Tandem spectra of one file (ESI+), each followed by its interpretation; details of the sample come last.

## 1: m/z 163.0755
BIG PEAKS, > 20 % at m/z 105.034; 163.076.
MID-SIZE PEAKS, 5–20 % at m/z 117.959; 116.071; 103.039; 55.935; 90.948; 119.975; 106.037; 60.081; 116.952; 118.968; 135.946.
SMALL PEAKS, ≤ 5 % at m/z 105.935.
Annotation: Composition C10H11O2+; not identified further. Possibly formed in the source. Estimated probability 0.98. Eluted at 1.8 min.
Fragment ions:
  163.076 = precursor
  105.034 = C7H5O+

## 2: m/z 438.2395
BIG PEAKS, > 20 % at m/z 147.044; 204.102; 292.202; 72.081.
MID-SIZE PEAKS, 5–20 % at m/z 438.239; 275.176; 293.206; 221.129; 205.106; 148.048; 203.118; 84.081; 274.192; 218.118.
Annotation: Formula C25H31N3O4, ion [M+H]+. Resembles Dicoumaroyl Spermidine (O=C(C=Cc1ccc(O)cc1)NCCCCNCCCNC(=O)C=Cc1ccc(O)cc1) but not peak for peak; possibly an isomer. Eluted at 0.7 min.
Fragment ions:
  438.239 = precursor
  292.202 = C16H26N3O2+
  275.176 = C16H23N2O2+
  274.192 = C16H24N3O+
  221.129 = C12H17N2O2+
  204.102 = C12H14NO2+
  203.118 = C12H15N2O+
  147.044 = C9H7O2+
  72.081 = C4H10N+

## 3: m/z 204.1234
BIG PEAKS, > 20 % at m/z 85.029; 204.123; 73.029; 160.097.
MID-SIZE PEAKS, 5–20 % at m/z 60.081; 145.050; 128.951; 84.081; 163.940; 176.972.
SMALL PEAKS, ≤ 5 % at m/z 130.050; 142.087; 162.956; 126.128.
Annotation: Composition C9H18NO4+; not identified further. Estimated probability 1.00. Eluted at 0.8 min.
Fragment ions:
  204.123 = precursor
  160.097 = C7H14NO3+
  145.050 = C6H9O4+
  142.087 = C7H12NO2+
  130.050 = C5H8NO3+
  126.128 = C8H16N+
  85.029 = C4H5O2+
  84.081 = C5H10N+
  73.029 = C3H5O2+
  60.081 = C3H10N+

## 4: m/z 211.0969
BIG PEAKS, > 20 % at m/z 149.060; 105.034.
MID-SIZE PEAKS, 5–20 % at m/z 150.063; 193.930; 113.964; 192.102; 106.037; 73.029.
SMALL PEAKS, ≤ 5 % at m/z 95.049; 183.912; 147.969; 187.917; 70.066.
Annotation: C11H15O4+; most likely C11H14O4 as [M+H]+. No structure assigned. Estimated probability 0.97. Eluted at 1.3 min.
Fragment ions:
  149.060 = C9H9O2+
  105.034 = C7H5O+
  95.049 = C6H7O+
  73.029 = C3H5O2+
Ranked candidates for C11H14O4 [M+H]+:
  2-(2-Hydroxyethoxy)ethyl benzoate, O=C(OCCOCCO)c1ccccc1 (55%)
  none of these (45%)

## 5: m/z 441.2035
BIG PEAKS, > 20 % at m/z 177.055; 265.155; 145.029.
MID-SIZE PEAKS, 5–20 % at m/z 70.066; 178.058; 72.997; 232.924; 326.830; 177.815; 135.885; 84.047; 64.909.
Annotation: Diferuloyl putrescine, COc1cc(C=CC(=O)NCCCCNC(=O)C=Cc2ccc(O)c(OC)c2)ccc1O; C24H28N2O6, [M+H]+. No standard was run. Estimated probability 0.92. Eluted at 0.8 min.
Fragment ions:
  265.155 = C14H21N2O3+ (piece *NCCCCNC(=O)C=Cc1ccc(O)c(OC)c1)
  177.055 = C10H9O3+ feruloyl acylium
  145.029 = C9H5O2+
  70.066 = C4H8N+
Ranked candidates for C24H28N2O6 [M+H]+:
  Diferuloyl putrescine, COc1cc(C=CC(=O)NCCCCNC(=O)C=Cc2ccc(O)c(OC)c2)ccc1O (92%)
  none of these (8%)

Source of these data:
Sample origin: Mus musculus
MS platform: Q Exactive
Material: feces
Method: C18 positive mode DDA Q Exactive
Title: Maternal Infant Mouse Antibiotics
Repository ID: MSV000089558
